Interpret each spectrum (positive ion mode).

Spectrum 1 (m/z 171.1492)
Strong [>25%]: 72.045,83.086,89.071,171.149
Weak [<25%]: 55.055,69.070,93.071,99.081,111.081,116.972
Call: C9H19N2O+; most likely C9H18N2O as [M+H]+. No structure assigned. (p = 0.90). Elutes at 6.8 min.
Candidates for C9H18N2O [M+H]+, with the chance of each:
  3-Cyclohexyl-1,1-dimethylurea, CN(C)C(=O)NC1CCCCC1 (0.28)
  other (0.72)
Annotated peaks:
  55.055 = C4H7+
  72.045 = C3H6NO+ (C6H13N lost)
  83.086 = C6H11+ (C3H8N2O lost)
  89.071 = C3H9N2O+ (C6H10 lost)
  171.149 = precursor

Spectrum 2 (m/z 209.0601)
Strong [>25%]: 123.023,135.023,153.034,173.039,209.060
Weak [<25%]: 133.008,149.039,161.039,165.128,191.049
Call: Level 4: C14H9O2+. Elutes at 7.0 min.

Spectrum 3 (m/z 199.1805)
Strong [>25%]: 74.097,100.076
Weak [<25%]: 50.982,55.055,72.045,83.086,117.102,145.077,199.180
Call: C11H23N2O+; most likely C11H22N2O as [M+H]+. No structure assigned. Likely class: Organic carbonic acids and derivatives. (p = 0.96). Elutes at 6.9 min.
Candidates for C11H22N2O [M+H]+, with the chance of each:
  3-cyclohexyl-1,1-diethylurea, CCN(CC)C(=O)NC1CCCCC1 (0.20)
  other (0.80)
Annotated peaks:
  72.045 = C3H6NO+
  74.097 = C4H12N+
  83.086 = C6H11+
  100.076 = C5H10NO+ (C6H13N lost)
  199.180 = precursor

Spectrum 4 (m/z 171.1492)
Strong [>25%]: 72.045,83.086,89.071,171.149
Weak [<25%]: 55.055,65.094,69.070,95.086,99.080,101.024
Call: C9H19N2O+; most likely C9H18N2O as [M+H]+. No structure assigned. (p = 0.90). Elutes at 6.9 min.
Candidates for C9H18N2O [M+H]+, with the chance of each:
  3-Cyclohexyl-1,1-dimethylurea, CN(C)C(=O)NC1CCCCC1 (0.28)
  other (0.72)
Annotated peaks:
  55.055 = C4H7+
  72.045 = C3H6NO+ (C6H13N lost)
  83.086 = C6H11+ (C3H8N2O lost)
  89.071 = C3H9N2O+ (C6H10 lost)
  171.149 = precursor

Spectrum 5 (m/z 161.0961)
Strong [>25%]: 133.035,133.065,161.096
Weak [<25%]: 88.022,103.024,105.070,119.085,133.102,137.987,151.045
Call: Composition C11H13O+; not identified further. (p = 0.99). Elutes at 6.9 min.
Candidates, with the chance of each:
  Ethyl 3-phenylpropionate, CCOC(=O)CCc1ccccc1 as [M+H-H2O]+ (0.32)
  3-(4-ethylphenyl)propanoic Acid, CCc1ccc(CCC(=O)O)cc1 as [M+H-H2O]+ (0.04)
  1-(4-ethylphenyl)prop-2-en-1-one, C=CC(=O)c1ccc(CC)cc1 as [M+H]+ (0.04)
  other (0.60)
Annotated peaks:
  105.070 = C8H9+ (C3H4O lost)
  119.085 = C9H11+ (C2H2O lost)
  133.065 = C9H9O+ (C2H4 lost)
  133.102 = C10H13+ (CO lost)
  161.096 = precursor

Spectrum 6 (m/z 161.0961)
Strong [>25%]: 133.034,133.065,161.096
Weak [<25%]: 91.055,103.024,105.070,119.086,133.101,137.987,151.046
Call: Composition C11H13O+; not identified further. (p = 0.99). Elutes at 7.0 min.
Candidates, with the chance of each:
  Ethyl 3-phenylpropionate, CCOC(=O)CCc1ccccc1 as [M+H-H2O]+ (0.32)
  3-(4-ethylphenyl)propanoic Acid, CCc1ccc(CCC(=O)O)cc1 as [M+H-H2O]+ (0.04)
  1-(4-ethylphenyl)prop-2-en-1-one, C=CC(=O)c1ccc(CC)cc1 as [M+H]+ (0.04)
  other (0.60)
Annotated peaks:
  91.055 = C7H7+ (C4H6O lost)
  105.070 = C8H9+ (C3H4O lost)
  119.086 = C9H11+ (C2H2O lost)
  133.065 = C9H9O+ (C2H4 lost)
  133.101 = C10H13+ (CO lost)
  161.096 = precursor

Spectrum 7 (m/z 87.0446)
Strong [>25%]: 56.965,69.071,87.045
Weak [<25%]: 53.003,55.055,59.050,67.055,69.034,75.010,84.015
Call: No confident match or formula. Elutes at 7.0 min.

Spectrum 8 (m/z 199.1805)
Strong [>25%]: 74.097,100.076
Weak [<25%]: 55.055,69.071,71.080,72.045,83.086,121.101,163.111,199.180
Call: C11H23N2O+; most likely C11H22N2O as [M+H]+. No structure assigned. (p = 0.96). Elutes at 6.8 min.
Candidates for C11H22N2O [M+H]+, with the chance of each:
  3-cyclohexyl-1,1-diethylurea, CCN(CC)C(=O)NC1CCCCC1 (0.20)
  other (0.80)
Annotated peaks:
  72.045 = C3H6NO+
  74.097 = C4H12N+
  83.086 = C6H11+
  100.076 = C5H10NO+ (C6H13N lost)
  199.180 = precursor

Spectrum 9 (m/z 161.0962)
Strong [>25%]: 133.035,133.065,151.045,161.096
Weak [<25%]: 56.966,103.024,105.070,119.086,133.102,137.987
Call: Composition C11H13O+; not identified further. (p = 0.99). Elutes at 6.8 min.
Candidates, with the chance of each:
  Ethyl 3-phenylpropionate, CCOC(=O)CCc1ccccc1 as [M+H-H2O]+ (0.32)
  3-(4-ethylphenyl)propanoic Acid, CCc1ccc(CCC(=O)O)cc1 as [M+H-H2O]+ (0.04)
  1-(4-ethylphenyl)prop-2-en-1-one, C=CC(=O)c1ccc(CC)cc1 as [M+H]+ (0.04)
  other (0.60)
Annotated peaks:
  105.070 = C8H9+ (C3H4O lost)
  119.086 = C9H11+ (C2H2O lost)
  133.065 = C9H9O+ (C2H4 lost)
  133.102 = C10H13+ (CO lost)
  161.096 = precursor

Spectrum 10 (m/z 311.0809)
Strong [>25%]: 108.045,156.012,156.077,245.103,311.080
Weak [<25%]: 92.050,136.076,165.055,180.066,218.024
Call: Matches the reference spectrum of Sulfadimethoxine. Formula C12H14N4O4S, ion [M+H]+, structure COc1cc(NS(=O)(=O)c2ccc(N)cc2)nc(OC)n1. Ambiguous: Sulfadoxine (COc1ncnc(NS(=O)(=O)c2ccc(N)cc2)c1OC) fits too. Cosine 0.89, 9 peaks. Elutes at 7.0 min.
Annotated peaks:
  92.050 = C6H6N+
  108.045 = C6H6NO+
  156.012 = C6H6NO2S+
  156.077 = C6H10N3O2+
  218.024 = C6H8N3O4S+ (C6H7N lost)
  311.080 = precursor

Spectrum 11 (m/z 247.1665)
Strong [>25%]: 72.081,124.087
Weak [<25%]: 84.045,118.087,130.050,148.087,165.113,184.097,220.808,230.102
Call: Composition C12H19N6+; not identified further. (p = 0.92). Elutes at 7.0 min.
Annotated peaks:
  72.081 = C4H10N+
  124.087 = C6H10N3+
  148.087 = C8H10N3+ (C4H9N3 lost)

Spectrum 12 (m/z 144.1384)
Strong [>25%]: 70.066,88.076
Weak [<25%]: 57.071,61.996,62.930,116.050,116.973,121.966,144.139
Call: C8H18NO+; most likely C8H17NO as [M+H]+. No structure assigned. (p = 0.93). Elutes at 7.0 min.
Annotated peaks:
  57.071 = C4H9+ (C4H9NO lost)
  70.066 = C4H8N+ (C4H10O lost)
  88.076 = C4H10NO+ (C4H8 lost)
  144.139 = precursor

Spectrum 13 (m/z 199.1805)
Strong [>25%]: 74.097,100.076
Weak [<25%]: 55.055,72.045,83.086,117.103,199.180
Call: C11H23N2O+; most likely C11H22N2O as [M+H]+. No structure assigned. (p = 0.96). Elutes at 7.0 min.
Candidates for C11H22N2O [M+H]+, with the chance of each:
  3-cyclohexyl-1,1-diethylurea, CCN(CC)C(=O)NC1CCCCC1 (0.20)
  other (0.80)
Annotated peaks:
  72.045 = C3H6NO+
  74.097 = C4H12N+
  83.086 = C6H11+
  100.076 = C5H10NO+ (C6H13N lost)
  199.180 = precursor

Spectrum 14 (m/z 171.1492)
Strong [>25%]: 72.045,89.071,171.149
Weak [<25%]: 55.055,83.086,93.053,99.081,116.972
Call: C9H19N2O+; most likely C9H18N2O as [M+H]+. No structure assigned. (p = 0.91). Elutes at 7.0 min.
Candidates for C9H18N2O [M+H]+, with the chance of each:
  3-Cyclohexyl-1,1-dimethylurea, CN(C)C(=O)NC1CCCCC1 (0.28)
  other (0.72)
Annotated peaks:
  55.055 = C4H7+
  72.045 = C3H6NO+ (C6H13N lost)
  83.086 = C6H11+ (C3H8N2O lost)
  89.071 = C3H9N2O+ (C6H10 lost)
  171.149 = precursor

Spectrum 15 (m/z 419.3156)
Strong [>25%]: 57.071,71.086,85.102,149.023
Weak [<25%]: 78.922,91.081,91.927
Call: No annotation. Elutes at 6.8 min.

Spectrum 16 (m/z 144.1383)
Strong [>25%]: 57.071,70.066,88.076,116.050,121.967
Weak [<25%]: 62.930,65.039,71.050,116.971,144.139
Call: C8H18NO+; most likely C8H17NO as [M+H]+. No structure assigned. (p = 0.92). Elutes at 6.8 min.
Annotated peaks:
  57.071 = C4H9+ (C4H9NO lost)
  65.039 = C5H5+ (C3H13NO lost)
  70.066 = C4H8N+ (C4H10O lost)
  71.050 = C4H7O+ (C4H11N lost)
  88.076 = C4H10NO+ (C4H8 lost)
  144.139 = precursor

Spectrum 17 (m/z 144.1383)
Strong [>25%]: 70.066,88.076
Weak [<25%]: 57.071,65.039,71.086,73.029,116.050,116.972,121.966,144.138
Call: C8H18NO+; most likely C8H17NO as [M+H]+. No structure assigned. (p = 0.92). Elutes at 6.9 min.
Annotated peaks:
  57.071 = C4H9+ (C4H9NO lost)
  65.039 = C5H5+ (C3H13NO lost)
  70.066 = C4H8N+ (C4H10O lost)
  71.086 = C5H11+ (C3H7NO lost)
  88.076 = C4H10NO+ (C4H8 lost)
  144.138 = precursor

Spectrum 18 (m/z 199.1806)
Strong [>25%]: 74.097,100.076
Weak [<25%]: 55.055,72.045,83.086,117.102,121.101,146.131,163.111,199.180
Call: C11H23N2O+; most likely C11H22N2O as [M+H]+. No structure assigned. Likely class: Organic carbonic acids and derivatives. (p = 0.96). Elutes at 6.8 min.
Candidates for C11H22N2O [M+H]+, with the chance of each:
  3-cyclohexyl-1,1-diethylurea, CCN(CC)C(=O)NC1CCCCC1 (0.20)
  other (0.80)
Annotated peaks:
  72.045 = C3H6NO+
  74.097 = C4H12N+
  83.086 = C6H11+
  100.076 = C5H10NO+ (C6H13N lost)
  199.180 = precursor

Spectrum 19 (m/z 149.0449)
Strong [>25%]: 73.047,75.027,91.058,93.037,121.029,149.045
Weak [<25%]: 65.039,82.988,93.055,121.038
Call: Not annotated. Elutes at 6.8 min.

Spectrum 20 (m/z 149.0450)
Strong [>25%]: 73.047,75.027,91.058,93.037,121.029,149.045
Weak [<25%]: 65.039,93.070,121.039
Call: No annotation. Elutes at 7.0 min.

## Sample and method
Source: Synechococcus elongatus
Acquired on: Q Exactive HF
Preparation in this study: Cells extracted with 20% or 80% methanol; LC-MS/MS on a Q Exactive HF.
Genotype: wild type
Extract: 20% methanol
Strain: PCC 7942
Dataset: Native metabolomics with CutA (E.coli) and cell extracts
Keywords: Native metabolomics, CutA
Accession: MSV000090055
